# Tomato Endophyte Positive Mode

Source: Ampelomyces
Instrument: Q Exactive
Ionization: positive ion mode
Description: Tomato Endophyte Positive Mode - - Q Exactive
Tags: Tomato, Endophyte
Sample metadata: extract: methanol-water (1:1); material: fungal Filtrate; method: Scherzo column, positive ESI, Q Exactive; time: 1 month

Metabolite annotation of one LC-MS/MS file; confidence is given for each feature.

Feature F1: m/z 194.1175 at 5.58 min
[194.1176,100%] "C11H16NO2+ precursor";
[135.0441,89%] "C8H7O2+ loss of C3H9N";
[107.0491,11%] "C7H7O+ loss of C4H9NO";
[176.0707,2%];
[148.0226,2%]
ID: Ion formula C11H16NO2+; adduct and structure open. Estimated probability 0.99.

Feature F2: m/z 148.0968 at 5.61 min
[85.0649,100%] "C5H9O+ loss of CH5NO2";
[148.0968,30%] "C6H14NO3+ precursor";
[125.9610,22%];
[130.0288,16%];
[102.0913,15%] "C5H12NO+ loss of CH2O2";
[107.9504,12%];
[130.9666,12%];
[97.0076,11%];
[71.9296,5%];
[84.0444,4%] "C4H6NO+ loss of C2H8O2";
[89.9399,4%];
[131.0701,3%];
[120.0238,3%];
[84.0808,3%];
[95.0492,3%];
[120.9650,3%];
[120.0447,3%];
[72.9372,2%]
ID: Ion formula C6H14NO3+; adduct and structure open. Estimated probability 1.00.

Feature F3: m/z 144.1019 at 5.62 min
[85.0649,100%] "C5H9O+ loss of C2H5NO";
[84.0809,57%] "C5H10N+ loss of C2H4O2";
[102.0914,53%] "C5H12NO+ loss of C2H2O";
[126.0913,10%] "C7H12NO+ loss of H2O";
[144.1019,8%] "C7H14NO2+ precursor";
[116.9719,6%];
[98.0601,5%] "C5H8NO+ loss of C2H6O";
[99.0441,5%] "C5H7O2+ loss of C2H7N";
[84.9598,4%];
[122.0193,2%]
ID: Ion formula C7H14NO2+; adduct and structure open. Estimated probability 1.00.
